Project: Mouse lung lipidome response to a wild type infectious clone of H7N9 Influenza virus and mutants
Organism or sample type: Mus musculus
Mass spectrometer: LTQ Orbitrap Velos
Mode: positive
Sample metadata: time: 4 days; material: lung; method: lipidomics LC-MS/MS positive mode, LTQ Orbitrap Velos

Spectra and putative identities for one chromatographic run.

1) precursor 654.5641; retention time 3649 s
381.2983,100 [C23H41O4+] | 95.0853,77 [C7H11+] | 355.2830,68 [C21H39O4+] | 109.1008,53 [C8H13+] | 383.3141,53 [C23H43O4+] | 549.4850,44 [C35H65O4+ (C4H11NO2 lost)] | 409.3296,43 [C25H45O4+] | 121.1007,41 [C9H13+] | 135.1162,40 [C10H15+] | 97.1009,34 [C7H13+]
What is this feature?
C39H76NO6+; most likely C39H72O6 as [M+NH4]+. No structure assigned. Likely class: Glycerolipids.

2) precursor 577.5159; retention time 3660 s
577.5157,100 [C37H69O4+ precursor] | 95.0853,91 [C7H11+] | 109.1008,61 [C8H13+] | 97.1009,38 [C7H13+] | 121.1007,34 [C9H13+] | 135.1162,33 [C10H15+] | 265.2514,27 [C18H33O+] | 123.1162,26 [C9H15+] | 239.2359,19 [C16H31O+] | 111.1164,18 [C8H15+]
Annotation?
Ion formula C37H69O4+; adduct and structure open.

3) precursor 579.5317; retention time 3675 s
579.5321,100 [C37H71O4+ precursor] | 95.0853,45 [C7H11+] | 109.1009,31 [C8H13+] | 97.1010,20 [C7H13+] | 123.1164,19 [C9H15+] | 239.2360,13 [C16H31O+] | 111.1165,9 [C8H15+] | 137.1320,9 [C10H17+] | 267.2672,8 [C18H35O+] | 151.1476,4 [C11H19+]
Identity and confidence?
Ion formula C37H71O4+; adduct and structure open. Likely class: Glycerolipids.

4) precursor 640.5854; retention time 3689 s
339.2880,100 [C21H39O3+] | 341.3035,95 [C21H41O3+] | 283.2620,63 [C18H35O2+] | 605.5488,50 [C39H73O4+ (H2O + NH3 lost)] | 311.2917,50 | 284.2658,45 | 312.2957,45 | 95.0848,17 [C7H11+] | 313.2726,17 [C19H37O3+] | 97.1011,16 [C7H13+]
What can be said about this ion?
Ion formula C39H78NO5+; adduct and structure open.

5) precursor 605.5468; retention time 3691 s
605.5473,100 [C39H73O4+ precursor] | 95.0853,47 [C7H11+] | 109.1008,35 [C8H13+] | 97.1009,26 [C7H13+] | 135.1162,18 [C10H15+] | 265.2514,17 [C18H33O+] | 121.1007,17 [C9H13+] | 123.1163,16 [C9H15+] | 111.1164,13 [C8H15+] | 149.1319,8 [C11H17+]
Best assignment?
Ion formula C39H73O4+; adduct and structure open. Likely class: Glycerolipids.

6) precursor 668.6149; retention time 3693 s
311.2933,100 [C20H39O2+] | 283.2625,80 [C18H35O2+] | 650.6372,12 | 312.2977,12 | 100.1120,11 | 632.6412,8 | 493.8852,6 | 262.0674,5 | 347.3353,5 | 354.1434,5
What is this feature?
Best ion formula, uncertain: C41H82NO5+.

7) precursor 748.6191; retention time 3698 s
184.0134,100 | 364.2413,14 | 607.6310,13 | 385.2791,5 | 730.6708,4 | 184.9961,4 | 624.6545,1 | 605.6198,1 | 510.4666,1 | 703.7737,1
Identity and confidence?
Unknown.

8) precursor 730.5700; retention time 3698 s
339.2880,100 [C21H39O3+] | 184.0723,74 [C5H15NO4P+] | 367.3191,72 [C23H43O3+] | 392.2903,16 [C20H43NO4P+] | 294.3139,15 [C20H40N+] | 266.2829,11 [C18H36N+] | 364.2595,10 [C18H39NO4P+] | 95.0852,8 [C7H11+] | 121.1007,8 [C9H13+] | 97.1009,8 [C7H13+]
Identity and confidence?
Ion formula C41H81NO7P+; adduct and structure open. Likely class: Glycerophospholipids.

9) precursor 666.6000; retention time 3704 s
311.2926,100 [C20H39O2+] | 648.6241,77 | 422.3987,21 [C27H52NO2+] | 184.0723,19 [C9H12O4+•] | 100.1117,18 | 280.2614,15 [C18H34NO+] | 316.2838,14 [C18H38NO3+] | 298.2729,11 [C18H36NO2+] | 554.3361,10 | 300.2861,9
Annotation?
Ion formula C41H80NO5+; adduct and structure open. Likely class: Glycerolipids.

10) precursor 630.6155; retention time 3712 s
264.2675,100 [C18H34N+] | 282.2781,21 [C18H36NO+] | 252.2675,13 [C17H34N+] | 612.6057,3 | 630.6165,2 [C42H80NO2+ precursor]
Annotation?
C42H80NO2+; most likely C42H81NO3 as [M+H-H2O]+. No structure assigned. Likely class: Sphingolipids.

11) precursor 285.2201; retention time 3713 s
121.1009,100 [C9H13+ (C11H16O lost)] | 285.2205,87 [C20H29O+ precursor] | 93.0698,58 [C7H9+ (C13H20O lost)] | 116.9678,8 | 150.9553,4 | 193.0019,3 | 91.0541,3 | 193.1581,3 | 191.1423,2 | 105.0697,2
Annotation?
Ion formula C20H29O+; adduct and structure open. Likely class: Prenol lipids.

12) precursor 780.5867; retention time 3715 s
389.3041,100 [C25H41O3+] | 164.0078,41 | 184.0726,40 [C5H15NO4P+] | 737.5430,35 [C43H78O7P+ (C2H5N lost)] | 120.9658,28 | 361.2726,24 [C23H37O3+] | 392.2912,20 [C20H43NO4P+] | 146.9813,15 | 655.6152,14 | 639.5663,14 [C43H75O3+ (C2H8NO4P lost)]
Best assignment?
Ion formula C45H83NO7P+; adduct and structure open. Likely class: Glycerophospholipids.

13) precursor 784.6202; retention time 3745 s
184.0726,100 [C5H15NO4P+] | 395.3509,61 [C25H47O3+] | 146.9813,48 | 393.3352,29 [C25H45O3+] | 601.5135,25 | 579.5320,21 [C37H71O4+] | 339.2885,11 [C21H39O3+] | 390.2755,11 [C20H41NO4P+] | 421.3663,7 [C27H49O3+] | 725.5043,7
What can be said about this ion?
Ion formula C45H87NO7P+; adduct and structure open. Likely class: Glycerophospholipids.

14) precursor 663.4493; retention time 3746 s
495.2638,100 [C30H40O4P+ (C12H24 lost)] | 439.2014,41 [C26H32O4P+] | 551.3261,16 [C34H48O4P+ (C8H16 lost)] | 383.1394,8 [C22H24O4P+] | 607.3885,1 [C38H56O4P+ (C4H8 lost)] | 327.0753,1
Annotation?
[M+H]+ of Tris(2,4-di-tert-butylphenyl)phosphate (C42H63O4P); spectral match. CC(C)(C)c1ccc(OP(=O)(Oc2ccc(C(C)(C)C)cc2C(C)(C)C)Oc2ccc(C(C)(C)C)cc2C(C)(C)C)c(C(C)(C)C)c1. Compound class: Organic phosphoric acids and derivatives.

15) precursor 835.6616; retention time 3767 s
652.5973,100 | 776.5889,33 [C44H84NNaO6P+ (C3H9N lost)] | 146.9812,11 [C2H5NaO4P+] | 184.0723,4 | 835.6653,3 [C47H93N2NaO6P+ precursor] | 612.6055,3 | 630.6158,2
Best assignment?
[M+Na]+ of SM 42:2;O2, C47H93N2O6P.

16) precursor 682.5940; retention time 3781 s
409.3296,100 [C25H45O4+] | 549.4847,99 [C35H65O4+ (C6H15NO2 lost)] | 411.3449,67 [C25H47O4+] | 437.3607,47 [C27H49O4+] | 383.3140,44 [C23H43O4+] | 99.0801,18 [C6H11O+] | 95.0852,17 [C7H11+] | 237.2201,14 [C16H29O+] | 109.1008,13 [C8H13+] | 265.2515,9 [C18H33O+]
Identity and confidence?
[M+NH4]+ of TG 38:1, C41H76O6 (rule-based lipid annotation).

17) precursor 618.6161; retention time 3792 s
264.2676,100 [C18H34N+] | 282.2782,21 [C18H36NO+] | 252.2675,13 [C17H34N+] | 354.3716,2 | 600.6058,2 | 618.6161,1 [C41H80NO2+ precursor] | 278.2834,1 | 250.2520,1
Which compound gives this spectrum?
[M+H-H2O]+ of Cer 18:1;O2/23:0, C41H81NO3 (rule-based lipid annotation).

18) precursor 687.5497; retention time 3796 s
687.5505,100 [C41H76NaO6+ precursor] | 577.5162,21 | 409.3297,17 [C25H45O4+] | 431.3115,14 [C25H44NaO4+] | 383.3142,12 [C23H43O4+] | 599.4981,12 [C37H68NaO4+ (C4H8O2 lost)] | 405.2959,8 [C23H42NaO4+] | 265.2516,3 [C18H33O+] | 95.0853,2 [C7H11+] | 109.1008,2 [C8H13+]
What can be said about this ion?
C41H76NaO6+; most likely C41H76O6 as [M+Na]+. No structure assigned. Likely class: Glycerolipids.

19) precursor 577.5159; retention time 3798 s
577.5162,100 [C37H69O4+ precursor] | 95.0853,53 [C7H11+] | 109.1008,38 [C8H13+] | 97.1009,24 [C7H13+] | 121.1007,21 [C9H13+] | 135.1162,21 [C10H15+] | 265.2514,20 [C18H33O+] | 123.1163,19 [C9H15+] | 239.2358,13 [C16H31O+] | 111.1164,11 [C8H15+]
Which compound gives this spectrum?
Ion formula C37H69O4+; adduct and structure open. Likely class: Glycerolipids.

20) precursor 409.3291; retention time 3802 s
409.3294,100 [C25H45O4+ precursor] | 95.0852,38 [C7H11+] | 135.1162,28 [C10H15+] | 121.1007,28 [C9H13+] | 109.1008,25 [C8H13+] | 265.2513,24 [C18H33O+ (C7H12O3 lost)] | 97.1009,23 [C7H13+] | 149.1319,13 [C11H17+] | 111.1164,12 [C8H15+] | 247.2409,11 [C18H31+ (C7H14O4 lost)]
Best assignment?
Ion formula C25H45O4+; adduct and structure open.

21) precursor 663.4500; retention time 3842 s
495.2637,100 [C30H40O4P+ (C12H24 lost)] | 551.3259,51 [C34H48O4P+ (C8H16 lost)] | 439.2014,17 [C26H32O4P+] | 607.3888,9 [C38H56O4P+ (C4H8 lost)] | 383.1378,2 [C22H24O4P+]
What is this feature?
Neutral formula C42H63O4P ([M+H]+); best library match Tris(2,4-di-tert-butylphenyl)phosphate, SMILES CC(C)(C)c1ccc(OP(=O)(Oc2ccc(C(C)(C)C)cc2C(C)(C)C)Oc2ccc(C(C)(C)C)cc2C(C)(C)C)c(C(C)(C)C)c1.

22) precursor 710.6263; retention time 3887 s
437.3606,100 [C27H49O4+] | 549.4845,63 [C35H65O4+ (C8H19NO2 lost)] | 411.3449,56 [C25H47O4+] | 439.3760,45 [C27H51O4+] | 577.5155,35 [C37H69O4+ (C6H15NO2 lost)] | 465.3912,31 [C29H53O4+] | 95.0852,21 [C7H11+] | 109.1008,18 [C8H13+] | 127.1112,17 [C8H15O+] | 265.2510,14 [C18H33O+]
What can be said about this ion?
[M+NH4]+ of TG 40:1, C43H80O6 (rule-based lipid annotation). Only the total of carbons and double bonds is known.

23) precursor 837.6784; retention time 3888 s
655.6168,100 | 654.6134,82 | 779.6091,40 | 778.6052,29 [C44H86NNaO6P+ (C3H9N lost)] | 146.9812,27 [C2H5NaO4P+] | 184.0724,11 | 615.6235,3 | 633.6418,2 | 614.6213,2 | 632.6296,2
Identity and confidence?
C47H95N2NaO6P+; most likely C47H95N2O6P as [M+Na]+. No structure assigned. Likely class: Sphingolipids.

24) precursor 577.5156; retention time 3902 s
577.5162,100 [C37H69O4+ precursor] | 95.0853,54 [C7H11+] | 109.1008,41 [C8H13+] | 97.1009,24 [C7H13+] | 121.1007,21 [C9H13+] | 135.1162,20 [C10H15+] | 265.2513,19 [C18H33O+] | 123.1163,19 [C9H15+] | 239.2357,13 [C16H31O+] | 149.1318,11 [C11H17+]
Annotation?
Ion formula C37H69O4+; adduct and structure open. Likely class: Glycerolipids.

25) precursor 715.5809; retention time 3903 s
715.5804,100 [C43H80NaO6+ precursor] | 437.3607,72 [C27H49O4+] | 577.5153,57 | 411.3446,57 [C25H47O4+] | 95.0852,32 [C7H11+] | 99.0801,28 [C6H11O+] | 459.3428,28 [C27H48NaO4+] | 109.1008,25 [C8H13+] | 599.4987,18 [C37H68NaO4+ (C6H12O2 lost)] | 265.2512,17 [C18H33O+]
Identity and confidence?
C43H80NaO6+; most likely C43H80O6 as [M+Na]+. No structure assigned. Likely class: Glycerolipids.

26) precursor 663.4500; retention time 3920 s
495.2638,100 [C30H40O4P+ (C12H24 lost)] | 551.3260,44 [C34H48O4P+ (C8H16 lost)] | 439.2017,21 [C26H32O4P+] | 607.3888,8 [C38H56O4P+ (C4H8 lost)] | 383.1385,2 [C22H24O4P+]
Which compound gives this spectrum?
[M+H]+ of Tris(2,4-di-tert-butylphenyl)phosphate (C42H63O4P); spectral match. CC(C)(C)c1ccc(OP(=O)(Oc2ccc(C(C)(C)C)cc2C(C)(C)C)Oc2ccc(C(C)(C)C)cc2C(C)(C)C)c(C(C)(C)C)c1

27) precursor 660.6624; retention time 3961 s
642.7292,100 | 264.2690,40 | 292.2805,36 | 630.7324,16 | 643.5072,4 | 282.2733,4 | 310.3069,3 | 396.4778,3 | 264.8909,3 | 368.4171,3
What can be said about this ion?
Head-group and chain ions give ceramide: Cer 18:1;O2/26:0, C44H87NO3, [M+H-H2O]+.

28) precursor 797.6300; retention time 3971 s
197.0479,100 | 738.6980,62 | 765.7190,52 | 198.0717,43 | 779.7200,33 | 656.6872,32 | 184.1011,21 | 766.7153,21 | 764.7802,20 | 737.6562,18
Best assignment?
No annotation.

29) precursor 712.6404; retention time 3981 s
439.3762,100 [C27H51O4+] | 551.5005,38 [C35H67O4+ (C8H19NO2 lost)] | 95.0853,22 [C7H11+] | 109.1008,18 [C8H13+] | 127.1112,14 [C8H15O+] | 239.2356,13 [C16H31O+] | 467.4067,12 [C29H55O4+] | 411.3449,10 [C25H47O4+] | 523.4714,10 [C33H63O4+ (C10H23NO2 lost)] | 123.1162,7 [C9H15+]
Identity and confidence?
Lipid: TG 40:0 (C43H82O6, [M+NH4]+).

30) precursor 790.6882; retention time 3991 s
184.0724,100 | 520.4417,84 | 548.4729,43 | 519.4385,41 [C33H59O4+] | 95.0853,24 [C7H11+] | 494.4267,22 | 109.1009,18 [C8H13+] | 121.1008,18 [C9H13+] | 135.1163,17 [C10H15+] | 547.4695,17 [C35H63O4+]
Annotation?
triacylglycerol; TG 46:3; C49H88O6; [M+NH4]+. Only the total of carbons and double bonds is known.

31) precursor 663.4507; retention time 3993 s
495.2639,100 [C30H40O4P+ (C12H24 lost)] | 439.2016,41 [C26H32O4P+] | 551.3262,17 [C34H48O4P+ (C8H16 lost)] | 383.1392,8 [C22H24O4P+] | 396.4178,4 | 368.3874,4 | 284.2937,2 | 266.2832,2 | 312.3247,2 | 294.3143,2
Which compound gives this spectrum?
Putatively Tris(2,4-di-tert-butylphenyl)phosphate (C42H63O4P, [M+H]+): c1c(C(C)(C)C)ccc(OP(=O)(Oc2ccc(C(C)(C)C)cc2C(C)(C)C)Oc2ccc(C(C)(C)C)cc2C(C)(C)C)c1C(C)(C)C

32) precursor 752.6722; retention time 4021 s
479.4073,100 [C30H55O4+] | 453.3920,79 [C28H53O4+] | 577.5159,74 [C37H69O4+ (C9H21NO2 lost)] | 141.1268,19 [C9H17O+] | 95.0852,17 [C7H11+] | 265.2513,16 [C18H33O+] | 109.1009,13 [C8H13+] | 123.1163,12 [C9H15+] | 239.2359,9 [C16H31O+] | 97.1008,8 [C7H13+]
Which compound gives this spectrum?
[M+NH4]+ of TG 43:1, C46H86O6 (rule-based lipid annotation).

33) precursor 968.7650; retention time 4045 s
91.0540,100 [C7H7+] | 133.1006,94 [C10H13+] | 95.0853,91 [C7H11+] | 119.0851,90 [C9H11+] | 337.2723,85 [C21H37O3+] | 647.4991,83 [C43H67O4+] | 203.1784,82 [C15H23+] | 105.0695,81 [C8H9+] | 131.0849,80 [C10H11+] | 93.0696,74 [C7H9+]
What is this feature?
Lipid: TG 60:12 (C63H98O6, [M+NH4]+). Only the total of carbons and double bonds is known.

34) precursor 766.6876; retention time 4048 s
95.0853,100 [C7H11+] | 109.1009,67 [C8H13+] | 521.4545,42 [C33H61O4+] | 123.1163,33 [C9H15+] | 97.1009,33 [C7H13+] | 121.1007,32 [C9H13+] | 135.1163,28 [C10H15+] | 495.4390,26 [C31H59O4+] | 111.1164,21 [C8H15+] | 522.4575,20
Best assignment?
[M+NH4]+ of TG 44:1, C47H88O6 (rule-based lipid annotation).

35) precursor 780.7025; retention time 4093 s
95.0853,100 [C7H11+] | 109.1008,62 [C8H13+] | 121.1007,34 [C9H13+] | 97.1009,30 [C7H13+] | 123.1163,30 [C9H15+] | 135.1163,27 [C10H15+] | 507.4386,25 [C32H59O4+] | 481.4225,25 [C30H57O4+] | 535.4698,18 [C34H63O4+] | 111.1164,16 [C8H15+]
Identity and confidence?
Best ion formula, uncertain: C48H94NO6+.

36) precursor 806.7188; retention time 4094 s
535.4696,100 [C34H63O4+] | 507.4390,58 [C32H59O4+] | 561.4856,48 [C36H65O4+] | 521.4544,46 [C33H61O4+] | 547.4695,44 [C35H63O4+] | 95.0853,43 [C7H11+] | 184.0724,34 | 109.1009,32 [C8H13+] | 533.4539,24 [C34H61O4+] | 121.1007,24 [C9H13+]
Best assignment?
Level 3: TG 47:2 | C50H92O6 | [M+NH4]+.

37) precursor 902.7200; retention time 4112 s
902.7256,100 [C58H96NO6+ precursor] | 621.4829,27 [C41H65O4+] | 599.5011,17 [C39H67O4+] | 622.4866,14 | 619.4676,12 [C41H63O4+] | 623.4985,11 [C41H67O4+] | 600.5049,10 | 601.5168,9 [C39H69O4+] | 597.4852,8 [C39H65O4+] | 620.4711,7
Identity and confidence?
[M+NH4]+ of TG 55:10, C58H92O6 (rule-based lipid annotation).

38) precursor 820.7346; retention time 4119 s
550.4892,100 | 549.4851,50 [C35H65O4+] | 522.4575,44 | 576.5043,41 | 548.4734,38 | 521.4545,24 [C33H61O4+] | 95.0853,23 [C7H11+] | 237.2202,19 [C16H29O+] | 547.4698,19 [C35H63O4+] | 109.1009,16 [C8H13+]
Which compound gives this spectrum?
triacylglycerol; TG 48:2; C51H94O6; [M+NH4]+. Sum composition; the individual chains are not resolved.
